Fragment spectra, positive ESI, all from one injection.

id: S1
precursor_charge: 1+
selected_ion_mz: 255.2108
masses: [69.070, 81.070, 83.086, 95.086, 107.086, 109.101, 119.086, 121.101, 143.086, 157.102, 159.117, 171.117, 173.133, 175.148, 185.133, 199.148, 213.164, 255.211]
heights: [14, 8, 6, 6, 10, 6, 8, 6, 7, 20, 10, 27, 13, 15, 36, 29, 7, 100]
label: ["C5H9+", "C6H9+", "C6H11+", "C7H11+", "C8H11+", "C8H13+", "C9H11+", "C9H13+", "C11H11+", "C12H13+ (C7H14 lost)", "C12H15+ (C7H12 lost)", "C13H15+ (C6H12 lost)", "C13H17+ (C6H10 lost)", "C13H19+ (C6H8 lost)", "C14H17+ (C5H10 lost)", "C15H19+ (C4H8 lost)", "C16H21+ (C3H6 lost)", "C19H27+ precursor"]
ID: Composition C19H27+; not identified further. Estimated probability 0.99. Elutes at 455 s.

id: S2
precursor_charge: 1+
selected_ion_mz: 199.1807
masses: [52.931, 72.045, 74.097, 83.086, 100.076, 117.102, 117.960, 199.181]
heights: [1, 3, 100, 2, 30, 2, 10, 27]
label: [null, null, "C4H12N+", null, "C5H10NO+ (C6H13N lost)", null, null, "C11H23N2O+ precursor"]
ID: C11H23N2O+; most likely C11H22N2O as [M+H]+. No structure assigned. Likely class: Organic carbonic acids and derivatives. Estimated probability 0.95. Elutes at 523 s.
Chance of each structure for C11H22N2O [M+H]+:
3-cyclohexyl-1,1-diethylurea, CCN(CC)C(=O)NC1CCCCC1, p=0.20
none of these, p=0.80

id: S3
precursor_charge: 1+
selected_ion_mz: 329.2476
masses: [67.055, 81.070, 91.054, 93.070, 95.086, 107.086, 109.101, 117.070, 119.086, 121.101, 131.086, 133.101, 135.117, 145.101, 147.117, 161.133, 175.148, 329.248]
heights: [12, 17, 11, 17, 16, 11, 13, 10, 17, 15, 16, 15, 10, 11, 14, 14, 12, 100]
label: ["C5H7+", "C6H9+", "C7H7+", "C7H9+", "C7H11+", "C8H11+", "C8H13+", "C9H9+", "C9H11+", "C9H13+", "C10H11+", "C10H13+", "C10H15+", "C11H13+", "C11H15+", "C12H17+", "C13H19+", "C22H33O2+ precursor"]
ID: Composition C22H33O2+; not identified further. Estimated probability 1.00. Elutes at 452 s.

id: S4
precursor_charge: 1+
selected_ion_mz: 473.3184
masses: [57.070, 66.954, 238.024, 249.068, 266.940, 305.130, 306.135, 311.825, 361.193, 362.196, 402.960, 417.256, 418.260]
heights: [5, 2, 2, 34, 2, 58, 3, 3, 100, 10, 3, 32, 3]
label: ["C4H9+", null, null, "C13H14O3P+", null, "C17H22O3P+", null, null, "C21H30O3P+", null, null, "C25H38O3P+ (C4H8 lost)", null]
ID: C29H46O3P+; most likely C29H45O3P as [M+H]+. No structure assigned. Likely class: Benzene and substituted derivatives. Estimated probability 0.94. Elutes at 528 s.
Chance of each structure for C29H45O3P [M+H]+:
CC(C)(C)c1ccc(OP(C)(=O)Oc2ccc(C(C)(C)C)cc2C(C)(C)C)c(C(C)(C)C)c1, p=0.25
bis(2,4-ditert-butylphenyl) methyl phosphite, COP(Oc1ccc(C(C)(C)C)cc1C(C)(C)C)Oc1ccc(C(C)(C)C)cc1C(C)(C)C, p=0.14
Cc1cc(C(C)(C)C)c(OP(O)Oc2ccc(C(C)(C)C)cc2C(C)(C)C)c(C(C)(C)C)c1, p=0.11
none of these, p=0.50

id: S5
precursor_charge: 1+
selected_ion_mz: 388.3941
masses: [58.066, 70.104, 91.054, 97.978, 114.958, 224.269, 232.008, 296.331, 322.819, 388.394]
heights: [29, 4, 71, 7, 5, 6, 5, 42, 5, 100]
label: ["C3H8N+", null, "C7H7+", null, null, null, null, "C20H42N+ (C7H8 lost)", null, "C27H50N+ precursor"]
ID: N-Benzyldimethylstearyl ammonium, CCCCCCCCCCCCCCCCCC[N+](C)(C)Cc1ccccc1 or a close isomer (C27H50N, [M]+). Likely class: Benzene and substituted derivatives. Estimated probability 0.96. Elutes at 458 s.
Chance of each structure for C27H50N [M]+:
N-Benzyldimethylstearyl ammonium, CCCCCCCCCCCCCCCCCC[N+](C)(C)Cc1ccccc1, p=0.96
none of these, p=0.04

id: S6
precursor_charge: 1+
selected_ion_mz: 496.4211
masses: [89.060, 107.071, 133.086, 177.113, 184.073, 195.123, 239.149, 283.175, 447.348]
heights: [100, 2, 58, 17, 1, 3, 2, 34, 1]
label: [null, null, null, null, null, null, null, "C12H27O7+", null]
ID: C26H58NO7+; most likely C26H54O7 as [M+NH4]+. No structure assigned. Estimated probability 0.92. Elutes at 453 s.
Chance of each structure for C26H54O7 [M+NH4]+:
3,6,9,12,15,18-Hexaoxadotriacontan-1-ol, CCCCCCCCCCCCCCOCCOCCOCCOCCOCCOCCO, p=0.30
CCCCCCCCCCCCC(C)OCCOCCOCCOCCOCCOCCO (in silico), p=0.07
none of these, p=0.63

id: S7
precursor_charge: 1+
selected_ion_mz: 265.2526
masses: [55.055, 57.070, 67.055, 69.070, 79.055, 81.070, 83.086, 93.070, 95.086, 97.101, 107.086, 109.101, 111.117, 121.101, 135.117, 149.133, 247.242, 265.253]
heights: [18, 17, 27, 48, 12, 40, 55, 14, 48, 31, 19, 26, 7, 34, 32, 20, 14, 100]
label: ["C4H7+", "C4H9+", "C5H7+", "C5H9+", "C6H7+", "C6H9+", "C6H11+", "C7H9+", "C7H11+", "C7H13+", "C8H11+", "C8H13+", "C8H15+", "C9H13+", "C10H15+", "C11H17+", "C18H31+ (H2O lost)", "C18H33O+ precursor"]
ID: FA 18:1, C18H34O2, [M+H-H2O]+ (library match). Elutes at 457 s.

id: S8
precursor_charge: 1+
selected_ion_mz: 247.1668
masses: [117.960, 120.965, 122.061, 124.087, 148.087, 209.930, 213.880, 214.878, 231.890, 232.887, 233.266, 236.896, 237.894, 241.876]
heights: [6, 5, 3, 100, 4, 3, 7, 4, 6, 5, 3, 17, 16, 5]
label: [null, null, null, "C6H10N3+", null, null, null, null, null, null, null, null, null, null]
ID: Composition C12H19N6+; not identified further. Estimated probability 0.97. Elutes at 508 s.

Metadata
Sample origin: Mus musculus
Instrument: Q Exactive
Study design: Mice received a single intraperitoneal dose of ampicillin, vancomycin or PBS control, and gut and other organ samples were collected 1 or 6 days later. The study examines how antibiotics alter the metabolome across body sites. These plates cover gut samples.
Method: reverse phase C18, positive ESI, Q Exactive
Extract: methanol-water (1:1)
Material: liver
Study: ABX 3D Mouse Plates 1-16
